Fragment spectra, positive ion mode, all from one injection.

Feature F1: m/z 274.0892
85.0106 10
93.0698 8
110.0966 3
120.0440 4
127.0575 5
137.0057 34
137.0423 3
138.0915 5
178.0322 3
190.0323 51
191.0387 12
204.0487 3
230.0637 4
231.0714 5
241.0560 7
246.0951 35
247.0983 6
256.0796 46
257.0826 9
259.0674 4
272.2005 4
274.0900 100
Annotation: C15H16NO2S+; most likely C15H15NO2S as [M+H]+. No structure assigned. It comes off at 24.8 min.
Assigned peaks: 274.0900: C15H16NO2S+ precursor; 256.0796: C15H14NOS+ (loss of H2O); 246.0951: C14H16NOS+ (loss of CO); 241.0560: C14H11NOS+•; 231.0714: C13H13NOS+•; 230.0637: C13H12NOS+ (loss of C2H4O); 204.0487: C11H10NOS+ (loss of C4H6O); 178.0322: C9H8NOS+ (loss of C6H8O); 138.0915: C8H12NO+ (loss of C7H4OS); 137.0423: C8H9S+ (loss of C7H7NO2); 137.0057: C7H5OS+ (loss of C8H11NO); 127.0575: C7H11S+ (loss of C8H5NO2); 120.0440: C7H6NO+ (loss of C8H10OS); 110.0966: C7H12N+ (loss of C8H4O2S); 93.0698: C7H9+ (loss of C8H7NO2S); 85.0106: C4H5S+ (loss of C11H11NO2)

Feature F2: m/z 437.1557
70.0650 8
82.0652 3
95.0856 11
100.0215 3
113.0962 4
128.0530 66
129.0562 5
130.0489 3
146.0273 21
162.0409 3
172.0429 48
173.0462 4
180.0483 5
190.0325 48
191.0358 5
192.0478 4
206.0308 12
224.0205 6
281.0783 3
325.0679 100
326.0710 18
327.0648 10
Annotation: C21H29N2O4S2+; most likely C21H28N2O4S2 as [M+H]+. No structure assigned. It comes off at 23.5 min.
Assigned peaks: 325.0679: C14H17N2O3S2+ (loss of C7H12O); 224.0205: C10H10NOS2+; 206.0308: C7H12NO2S2+; 180.0483: C9H10NOS+; 172.0429: C7H10NO2S+; 146.0273: C5H8NO2S+; 128.0530: C6H10NS+; 113.0962: C7H13O+; 95.0856: C7H11+; 70.0650: C4H8N+

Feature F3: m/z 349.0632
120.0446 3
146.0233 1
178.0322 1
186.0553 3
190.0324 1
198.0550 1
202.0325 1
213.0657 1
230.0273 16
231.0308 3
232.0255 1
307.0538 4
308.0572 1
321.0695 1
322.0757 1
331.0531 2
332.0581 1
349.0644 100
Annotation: C19H13N2O3S+; most likely C19H12N2O3S as [M+H]+. No structure assigned. It comes off at 23.9 min.
Assigned peaks: 349.0644: C19H13N2O3S+ precursor; 331.0531: C19H11N2O2S+ (loss of H2O); 321.0695: C18H13N2O2S+ (loss of CO); 307.0538: C17H11N2O2S+ (loss of C2H2O); 230.0273: C12H8NO2S+ (loss of C7H5NO); 213.0657: C12H9N2O2+ (loss of C7H4OS); 202.0325: C11H8NOS+ (loss of C8H5NO2); 198.0550: C12H8NO2+ (loss of C7H5NOS); 186.0553: C11H8NO2+ (loss of C8H5NOS); 178.0322: C9H8NOS+ (loss of C10H5NO2); 120.0446: C7H6NO+

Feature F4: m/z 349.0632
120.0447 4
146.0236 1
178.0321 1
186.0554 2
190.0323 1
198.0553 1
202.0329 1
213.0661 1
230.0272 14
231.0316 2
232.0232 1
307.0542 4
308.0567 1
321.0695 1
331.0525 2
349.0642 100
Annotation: C19H13N2O3S+; most likely C19H12N2O3S as [M+H]+. No structure assigned. It comes off at 23.9 min.
Assigned peaks: 349.0642: C19H13N2O3S+ precursor; 321.0695: C18H13N2O2S+ (loss of CO); 307.0542: C17H11N2O2S+ (loss of C2H2O); 230.0272: C12H8NO2S+ (loss of C7H5NO); 213.0661: C12H9N2O2+ (loss of C7H4OS); 202.0329: C11H8NOS+ (loss of C8H5NO2); 198.0553: C12H8NO2+ (loss of C7H5NOS); 186.0554: C11H8NO2+ (loss of C8H5NOS); 178.0321: C9H8NOS+ (loss of C10H5NO2); 120.0447: C7H6NO+

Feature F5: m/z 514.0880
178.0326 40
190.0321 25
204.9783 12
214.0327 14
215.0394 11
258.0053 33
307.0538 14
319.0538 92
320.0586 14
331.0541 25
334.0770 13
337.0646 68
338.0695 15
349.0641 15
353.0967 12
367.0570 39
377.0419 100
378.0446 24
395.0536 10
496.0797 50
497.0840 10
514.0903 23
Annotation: Level 4: C16H14F2N9O9+. It comes off at 24.5 min.
Assigned peaks: 514.0903: C16H14F2N9O9+ precursor; 496.0797: C16H12F2N9O8+ (loss of H2O); 353.0967: C11H13N8O6+ (loss of C5HF2NO3)

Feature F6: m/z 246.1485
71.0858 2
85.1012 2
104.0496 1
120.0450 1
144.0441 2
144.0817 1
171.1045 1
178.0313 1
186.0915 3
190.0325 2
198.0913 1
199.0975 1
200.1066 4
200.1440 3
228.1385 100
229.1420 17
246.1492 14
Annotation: C15H20NO2+; most likely C15H19NO2 as [M+H]+. No structure assigned. It comes off at 23.7 min.
Assigned peaks: 246.1492: C15H20NO2+ precursor; 228.1385: C15H18NO+ (loss of H2O)

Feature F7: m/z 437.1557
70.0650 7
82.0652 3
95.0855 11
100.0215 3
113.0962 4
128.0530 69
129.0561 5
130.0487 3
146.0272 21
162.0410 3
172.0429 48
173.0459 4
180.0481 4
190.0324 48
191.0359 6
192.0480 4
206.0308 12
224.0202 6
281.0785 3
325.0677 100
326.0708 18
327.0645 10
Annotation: C21H29N2O4S2+; most likely C21H28N2O4S2 as [M+H]+. No structure assigned. Likely class: Carboxylic acids and derivatives. It comes off at 23.5 min.
Assigned peaks: 325.0677: C14H17N2O3S2+ (loss of C7H12O); 224.0202: C10H10NOS2+; 206.0308: C7H12NO2S2+; 192.0480: C10H10NOS+; 180.0481: C9H10NOS+; 172.0429: C7H10NO2S+; 146.0272: C5H8NO2S+; 128.0530: C6H10NS+; 95.0855: C7H11+; 70.0650: C4H8N+

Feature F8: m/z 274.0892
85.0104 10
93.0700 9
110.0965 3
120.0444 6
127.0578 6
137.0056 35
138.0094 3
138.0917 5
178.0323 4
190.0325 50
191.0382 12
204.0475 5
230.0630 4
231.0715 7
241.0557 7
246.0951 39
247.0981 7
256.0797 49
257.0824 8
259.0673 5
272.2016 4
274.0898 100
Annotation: C15H16NO2S+; most likely C15H15NO2S as [M+H]+. No structure assigned. It comes off at 24.8 min.
Assigned peaks: 274.0898: C15H16NO2S+ precursor; 256.0797: C15H14NOS+ (loss of H2O); 246.0951: C14H16NOS+ (loss of CO); 241.0557: C14H11NOS+•; 231.0715: C13H13NOS+•; 230.0630: C13H12NOS+ (loss of C2H4O); 204.0475: C11H10NOS+ (loss of C4H6O); 178.0323: C9H8NOS+ (loss of C6H8O); 138.0917: C8H12NO+ (loss of C7H4OS); 137.0056: C7H5OS+ (loss of C8H11NO); 127.0578: C7H11S+ (loss of C8H5NO2); 120.0444: C7H6NO+ (loss of C8H10OS); 110.0965: C7H12N+ (loss of C8H4O2S); 93.0700: C7H9+ (loss of C8H7NO2S); 85.0104: C4H5S+ (loss of C11H11NO2)

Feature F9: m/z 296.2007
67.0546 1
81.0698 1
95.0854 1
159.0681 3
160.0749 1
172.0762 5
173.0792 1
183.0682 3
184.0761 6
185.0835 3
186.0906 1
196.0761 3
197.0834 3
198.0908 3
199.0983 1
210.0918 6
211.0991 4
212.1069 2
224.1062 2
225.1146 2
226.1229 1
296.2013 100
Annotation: Formula only (level 4): ion C20H26NO+; adduct uncertain. It comes off at 24.9 min.
Assigned peaks: 296.2013: C20H26NO+ precursor; 226.1229: C15H16NO+ (loss of C5H10); 225.1146: C15H15NO+•; 212.1069: C14H14NO+ (loss of C6H12); 211.0991: C14H13NO+•; 210.0918: C14H12NO+ (loss of C6H14); 198.0908: C13H12NO+ (loss of C7H14); 197.0834: C13H11NO+•; 196.0761: C13H10NO+ (loss of C7H16); 186.0906: C12H12NO+ (loss of C8H14); 185.0835: C12H11NO+•; 184.0761: C12H10NO+ (loss of C8H16); 183.0682: C12H9NO+•; 172.0762: C11H10NO+ (loss of C9H16); 160.0749: C10H10NO+ (loss of C10H16); 159.0681: C10H9NO+•; 95.0854: C7H11+; 81.0698: C6H9+; 67.0546: C5H7+

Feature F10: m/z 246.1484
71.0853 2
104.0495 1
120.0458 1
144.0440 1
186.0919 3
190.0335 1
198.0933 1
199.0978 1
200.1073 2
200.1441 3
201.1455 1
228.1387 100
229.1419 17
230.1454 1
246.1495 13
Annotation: C15H20NO2+; most likely C15H19NO2 as [M+H]+. No structure assigned. It comes off at 23.7 min.
Assigned peaks: 246.1495: C15H20NO2+ precursor; 228.1387: C15H18NO+ (loss of H2O)

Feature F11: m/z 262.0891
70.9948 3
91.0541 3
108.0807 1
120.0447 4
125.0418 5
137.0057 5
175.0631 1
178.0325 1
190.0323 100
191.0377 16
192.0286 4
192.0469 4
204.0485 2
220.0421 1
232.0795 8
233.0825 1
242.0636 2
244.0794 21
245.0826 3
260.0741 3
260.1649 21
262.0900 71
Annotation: C14H16NO2S+; most likely C14H15NO2S as [M+H]+. No structure assigned. It comes off at 23.0 min.
Assigned peaks: 262.0900: C14H16NO2S+ precursor; 244.0794: C14H14NOS+ (loss of H2O); 232.0795: C13H14NOS+ (loss of CH2O); 137.0057: C7H5OS+ (loss of C7H11NO); 125.0418: C7H9S+ (loss of C7H7NO2)

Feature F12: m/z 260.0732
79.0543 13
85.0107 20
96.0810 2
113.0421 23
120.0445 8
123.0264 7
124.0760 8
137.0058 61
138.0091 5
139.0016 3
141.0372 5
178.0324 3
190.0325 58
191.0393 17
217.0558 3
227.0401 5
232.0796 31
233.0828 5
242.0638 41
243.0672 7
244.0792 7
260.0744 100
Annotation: Composition C14H14NO2S+; not identified further. It comes off at 23.2 min.
Assigned peaks: 260.0744: C14H14NO2S+ precursor; 242.0638: C14H12NOS+ (loss of H2O); 232.0796: C13H14NOS+ (loss of CO); 191.0393: C10H9NOS+•; 178.0324: C9H8NOS+ (loss of C5H6O); 141.0372: C7H9OS+ (loss of C7H5NO); 137.0058: C7H5OS+ (loss of C7H9NO); 124.0760: C7H10NO+ (loss of C7H4OS); 123.0264: C7H7S+ (loss of C7H7NO2); 120.0445: C7H6NO+ (loss of C7H8OS); 113.0421: C6H9S+ (loss of C8H5NO2); 85.0107: C4H5S+ (loss of C10H9NO2); 79.0543: C6H7+ (loss of C8H7NO2S)

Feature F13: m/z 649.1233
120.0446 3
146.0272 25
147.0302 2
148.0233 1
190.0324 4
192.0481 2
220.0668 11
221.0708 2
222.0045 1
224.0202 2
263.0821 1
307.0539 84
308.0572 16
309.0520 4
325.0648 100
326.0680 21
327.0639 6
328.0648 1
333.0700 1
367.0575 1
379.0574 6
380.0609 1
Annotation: No annotation. It comes off at 23.3 min.

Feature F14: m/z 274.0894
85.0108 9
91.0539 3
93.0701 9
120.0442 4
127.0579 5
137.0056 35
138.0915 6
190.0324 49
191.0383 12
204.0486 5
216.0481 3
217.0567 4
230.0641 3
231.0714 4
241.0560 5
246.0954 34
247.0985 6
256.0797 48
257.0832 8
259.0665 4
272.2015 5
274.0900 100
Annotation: C15H16NO2S+; most likely C15H15NO2S as [M+H]+. No structure assigned. It comes off at 24.8 min.
Assigned peaks: 274.0900: C15H16NO2S+ precursor; 256.0797: C15H14NOS+ (loss of H2O); 246.0954: C14H16NOS+ (loss of CO); 230.0641: C13H12NOS+ (loss of C2H4O); 216.0481: C12H10NOS+ (loss of C3H6O); 204.0486: C11H10NOS+ (loss of C4H6O); 138.0915: C8H12NO+ (loss of C7H4OS); 137.0056: C7H5OS+ (loss of C8H11NO); 127.0579: C7H11S+ (loss of C8H5NO2); 120.0442: C7H6NO+ (loss of C8H10OS); 93.0701: C7H9+ (loss of C8H7NO2S); 91.0539: C7H7+ (loss of C8H9NO2S); 85.0108: C4H5S+ (loss of C11H11NO2)

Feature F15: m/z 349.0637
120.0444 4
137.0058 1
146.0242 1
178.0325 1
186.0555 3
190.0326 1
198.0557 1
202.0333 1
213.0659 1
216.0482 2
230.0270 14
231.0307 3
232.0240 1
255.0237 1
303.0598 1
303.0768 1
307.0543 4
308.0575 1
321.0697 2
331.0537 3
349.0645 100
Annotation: C19H13N2O3S+; most likely C19H12N2O3S as [M+H]+. No structure assigned. It comes off at 23.9 min.
Assigned peaks: 349.0645: C19H13N2O3S+ precursor; 331.0537: C19H11N2O2S+ (loss of H2O); 321.0697: C18H13N2O2S+ (loss of CO); 307.0543: C17H11N2O2S+ (loss of C2H2O); 303.0768: C18H11N2O3+ (loss of CH2S); 230.0270: C12H8NO2S+ (loss of C7H5NO); 213.0659: C12H9N2O2+ (loss of C7H4OS); 198.0557: C12H8NO2+ (loss of C7H5NOS); 186.0555: C11H8NO2+ (loss of C8H5NOS); 178.0325: C9H8NOS+ (loss of C10H5NO2); 120.0444: C7H6NO+

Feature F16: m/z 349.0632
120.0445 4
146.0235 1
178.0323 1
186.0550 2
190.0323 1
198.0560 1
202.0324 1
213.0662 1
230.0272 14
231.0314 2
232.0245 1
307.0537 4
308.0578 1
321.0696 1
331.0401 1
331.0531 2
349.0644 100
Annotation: C19H13N2O3S+; most likely C19H12N2O3S as [M+H]+. No structure assigned. It comes off at 23.9 min.
Assigned peaks: 349.0644: C19H13N2O3S+ precursor; 331.0531: C19H11N2O2S+ (loss of H2O); 321.0696: C18H13N2O2S+ (loss of CO); 307.0537: C17H11N2O2S+ (loss of C2H2O); 230.0272: C12H8NO2S+ (loss of C7H5NO); 213.0662: C12H9N2O2+ (loss of C7H4OS); 202.0324: C11H8NOS+ (loss of C8H5NO2); 198.0560: C12H8NO2+ (loss of C7H5NOS); 186.0550: C11H8NO2+ (loss of C8H5NOS); 178.0323: C9H8NOS+ (loss of C10H5NO2); 120.0445: C7H6NO+

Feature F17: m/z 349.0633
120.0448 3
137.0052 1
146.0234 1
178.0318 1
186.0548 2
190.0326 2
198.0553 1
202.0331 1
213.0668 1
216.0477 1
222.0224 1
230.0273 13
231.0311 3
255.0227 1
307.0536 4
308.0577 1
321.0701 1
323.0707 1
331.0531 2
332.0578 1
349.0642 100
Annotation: C19H13N2O3S+; most likely C19H12N2O3S as [M+H]+. No structure assigned. It comes off at 23.9 min.
Assigned peaks: 349.0642: C19H13N2O3S+ precursor; 331.0531: C19H11N2O2S+ (loss of H2O); 321.0701: C18H13N2O2S+ (loss of CO); 307.0536: C17H11N2O2S+ (loss of C2H2O); 255.0227: C13H7N2O2S+ (loss of C6H6O); 230.0273: C12H8NO2S+ (loss of C7H5NO); 222.0224: C10H8NO3S+ (loss of C9H5N); 213.0668: C12H9N2O2+ (loss of C7H4OS); 202.0331: C11H8NOS+ (loss of C8H5NO2); 198.0553: C12H8NO2+ (loss of C7H5NOS); 186.0548: C11H8NO2+ (loss of C8H5NOS); 178.0318: C9H8NOS+ (loss of C10H5NO2); 137.0052: C7H5OS+; 120.0448: C7H6NO+

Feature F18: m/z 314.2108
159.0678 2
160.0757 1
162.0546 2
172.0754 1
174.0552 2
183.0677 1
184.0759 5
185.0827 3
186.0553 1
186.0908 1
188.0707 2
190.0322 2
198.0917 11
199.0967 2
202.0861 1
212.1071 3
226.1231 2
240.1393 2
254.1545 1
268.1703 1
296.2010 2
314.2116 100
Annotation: Formula C20H27NO2 ([M+H]+), rings plus double bonds: 8. No structure assigned. It comes off at 24.0 min.
Assigned peaks: 314.2116: C20H28NO2+ precursor; 296.2010: C20H26NO+ (loss of H2O); 268.1703: C18H22NO+ (loss of C2H6O); 254.1545: C17H20NO+ (loss of C3H8O); 240.1393: C16H18NO+ (loss of C4H10O); 226.1231: C15H16NO+ (loss of C5H12O); 212.1071: C14H14NO+ (loss of C6H14O); 202.0861: C12H12NO2+ (loss of C8H16); 198.0917: C13H12NO+ (loss of C7H16O); 188.0707: C11H10NO2+ (loss of C9H18); 186.0908: C12H12NO+ (loss of C8H16O); 186.0553: C11H8NO2+ (loss of C9H20); 185.0827: C12H11NO+•; 184.0759: C12H10NO+ (loss of C8H18O); 183.0677: C12H9NO+•; 174.0552: C10H8NO2+ (loss of C10H20); 172.0754: C11H10NO+ (loss of C9H18O); 162.0546: C9H8NO2+ (loss of C11H20); 160.0757: C10H10NO+ (loss of C10H18O); 159.0678: C10H9NO+•

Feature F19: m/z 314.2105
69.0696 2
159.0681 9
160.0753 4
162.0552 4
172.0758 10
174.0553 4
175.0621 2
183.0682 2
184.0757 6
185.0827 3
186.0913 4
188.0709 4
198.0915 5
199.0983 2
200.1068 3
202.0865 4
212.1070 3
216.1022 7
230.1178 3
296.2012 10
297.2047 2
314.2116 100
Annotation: Level 3: related to the [M+H]+ ion of a known compound, CCCCCC=CCc1c(C)c(O)c2ccccc2[n+]1[O-], with +C2H4 (+28.0313 Da). Ion C20H28NO2+, neutral C20H27NO2. Treat the relationship as a lead only. It comes off at 23.1 min.
Assigned peaks: 314.2116: C20H28NO2+ precursor; 296.2012: C20H26NO+ (loss of H2O); 230.1178: C14H16NO2+ (loss of C6H12); 216.1022: C13H14NO2+ (loss of C7H14); 212.1070: C14H14NO+ (loss of C6H14O); 202.0865: C12H12NO2+ (loss of C8H16); 200.1068: C13H14NO+ (loss of C7H14O); 198.0915: C13H12NO+ (loss of C7H16O); 188.0709: C11H10NO2+ (loss of C9H18); 186.0913: C12H12NO+ (loss of C8H16O); 185.0827: C12H11NO+•; 184.0757: C12H10NO+ (loss of C8H18O); 183.0682: C12H9NO+•; 175.0621: C10H9NO2+•; 174.0553: C10H8NO2+ (loss of C10H20); 172.0758: C11H10NO+ (loss of C9H18O); 162.0552: C9H8NO2+ (loss of C11H20); 160.0753: C10H10NO+ (loss of C10H18O); 159.0681: C10H9NO+•

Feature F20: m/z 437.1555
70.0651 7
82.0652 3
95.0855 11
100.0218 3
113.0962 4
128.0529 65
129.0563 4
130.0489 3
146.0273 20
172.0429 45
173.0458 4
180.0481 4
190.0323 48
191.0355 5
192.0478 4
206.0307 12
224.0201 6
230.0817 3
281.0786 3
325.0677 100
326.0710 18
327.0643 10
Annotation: C21H29N2O4S2+; most likely C21H28N2O4S2 as [M+H]+. No structure assigned. It comes off at 23.4 min.
Assigned peaks: 325.0677: C14H17N2O3S2+ (loss of C7H12O); 224.0201: C10H10NOS2+; 206.0307: C7H12NO2S2+; 180.0481: C9H10NOS+; 172.0429: C7H10NO2S+; 146.0273: C5H8NO2S+; 128.0529: C6H10NS+; 95.0855: C7H11+; 70.0651: C4H8N+

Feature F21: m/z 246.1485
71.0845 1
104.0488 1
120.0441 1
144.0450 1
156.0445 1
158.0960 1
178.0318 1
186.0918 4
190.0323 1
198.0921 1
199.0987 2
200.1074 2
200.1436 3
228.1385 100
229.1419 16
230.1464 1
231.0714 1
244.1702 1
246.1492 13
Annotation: C15H20NO2+; most likely C15H19NO2 as [M+H]+. No structure assigned. It comes off at 23.7 min.
Assigned peaks: 246.1492: C15H20NO2+ precursor; 228.1385: C15H18NO+ (loss of H2O); 186.0918: C12H12NO+ (loss of C3H8O)

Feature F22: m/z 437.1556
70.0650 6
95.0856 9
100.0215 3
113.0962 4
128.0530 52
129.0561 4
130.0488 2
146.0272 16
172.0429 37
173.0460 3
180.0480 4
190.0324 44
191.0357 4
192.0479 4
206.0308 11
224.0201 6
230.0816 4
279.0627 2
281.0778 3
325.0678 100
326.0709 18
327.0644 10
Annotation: C21H29N2O4S2+; most likely C21H28N2O4S2 as [M+H]+. No structure assigned. Likely class: Carboxylic acids and derivatives. It comes off at 23.4 min.
Assigned peaks: 325.0678: C14H17N2O3S2+ (loss of C7H12O); 230.0816: C13H12NO3+; 224.0201: C10H10NOS2+; 206.0308: C7H12NO2S2+; 172.0429: C7H10NO2S+; 146.0272: C5H8NO2S+; 128.0530: C6H10NS+; 95.0856: C7H11+; 70.0650: C4H8N+

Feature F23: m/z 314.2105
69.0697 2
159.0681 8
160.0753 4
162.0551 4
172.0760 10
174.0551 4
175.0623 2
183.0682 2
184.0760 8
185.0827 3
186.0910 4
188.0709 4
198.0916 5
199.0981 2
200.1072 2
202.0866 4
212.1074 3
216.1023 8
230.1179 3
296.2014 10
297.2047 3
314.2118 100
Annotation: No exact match. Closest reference: a known compound, CCCCCC=CCc1c(C)c(O)c2ccccc2[n+]1[O-] ([M+H]+ 286.1802), shifted by +28.0313 (+C2H4). Ion C20H28NO2+, neutral C20H27NO2. The link is tentative. It comes off at 23.0 min.
Assigned peaks: 314.2118: C20H28NO2+ precursor; 296.2014: C20H26NO+ (loss of H2O); 230.1179: C14H16NO2+ (loss of C6H12); 216.1023: C13H14NO2+ (loss of C7H14); 212.1074: C14H14NO+ (loss of C6H14O); 202.0866: C12H12NO2+ (loss of C8H16); 200.1072: C13H14NO+ (loss of C7H14O); 198.0916: C13H12NO+ (loss of C7H16O); 188.0709: C11H10NO2+ (loss of C9H18); 186.0910: C12H12NO+ (loss of C8H16O); 185.0827: C12H11NO+•; 184.0760: C12H10NO+ (loss of C8H18O); 183.0682: C12H9NO+•; 175.0623: C10H9NO2+•; 174.0551: C10H8NO2+ (loss of C10H20); 172.0760: C11H10NO+ (loss of C9H18O); 162.0551: C9H8NO2+ (loss of C11H20); 160.0753: C10H10NO+ (loss of C10H18O); 159.0681: C10H9NO+•

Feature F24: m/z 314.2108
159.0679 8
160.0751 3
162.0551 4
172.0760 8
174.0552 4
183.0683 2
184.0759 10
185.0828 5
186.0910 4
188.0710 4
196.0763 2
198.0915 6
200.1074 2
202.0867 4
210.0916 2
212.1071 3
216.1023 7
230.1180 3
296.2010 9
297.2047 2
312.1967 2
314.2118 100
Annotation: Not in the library, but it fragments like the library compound (CCCCCC=CCc1c(C)c(O)c2ccccc2[n+]1[O-]) offset by +28.0313 = +C2H4. Formula C20H27NO2, [M+H]+. Treat the relationship as a lead only. It comes off at 23.0 min.
Assigned peaks: 314.2118: C20H28NO2+ precursor; 296.2010: C20H26NO+ (loss of H2O); 230.1180: C14H16NO2+ (loss of C6H12); 216.1023: C13H14NO2+ (loss of C7H14); 212.1071: C14H14NO+ (loss of C6H14O); 202.0867: C12H12NO2+ (loss of C8H16); 200.1074: C13H14NO+ (loss of C7H14O); 198.0915: C13H12NO+ (loss of C7H16O); 188.0710: C11H10NO2+ (loss of C9H18); 186.0910: C12H12NO+ (loss of C8H16O); 185.0828: C12H11NO+•; 184.0759: C12H10NO+ (loss of C8H18O); 183.0683: C12H9NO+•; 174.0552: C10H8NO2+ (loss of C10H20); 172.0760: C11H10NO+ (loss of C9H18O); 162.0551: C9H8NO2+ (loss of C11H20); 160.0751: C10H10NO+ (loss of C10H18O); 159.0679: C10H9NO+•

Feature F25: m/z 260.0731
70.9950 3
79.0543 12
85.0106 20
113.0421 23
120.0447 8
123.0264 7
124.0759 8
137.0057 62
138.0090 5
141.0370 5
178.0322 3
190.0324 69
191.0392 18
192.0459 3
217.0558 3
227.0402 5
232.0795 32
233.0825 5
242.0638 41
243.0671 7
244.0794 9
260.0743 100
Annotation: Composition C14H14NO2S+; not identified further. It comes off at 23.2 min.
Assigned peaks: 260.0743: C14H14NO2S+ precursor; 242.0638: C14H12NOS+ (loss of H2O); 232.0795: C13H14NOS+ (loss of CO); 191.0392: C10H9NOS+•; 178.0322: C9H8NOS+ (loss of C5H6O); 141.0370: C7H9OS+ (loss of C7H5NO); 137.0057: C7H5OS+ (loss of C7H9NO); 124.0759: C7H10NO+ (loss of C7H4OS); 123.0264: C7H7S+ (loss of C7H7NO2); 120.0447: C7H6NO+ (loss of C7H8OS); 113.0421: C6H9S+ (loss of C8H5NO2); 85.0106: C4H5S+ (loss of C10H9NO2); 79.0543: C6H7+ (loss of C8H7NO2S)

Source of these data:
Species: Pseudomonas aeruginosa
Mass spectrometer: maXis
Preparation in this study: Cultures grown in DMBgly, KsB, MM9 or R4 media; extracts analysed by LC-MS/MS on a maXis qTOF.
Strain: TUEPA
Medium: DMBgly
Dataset: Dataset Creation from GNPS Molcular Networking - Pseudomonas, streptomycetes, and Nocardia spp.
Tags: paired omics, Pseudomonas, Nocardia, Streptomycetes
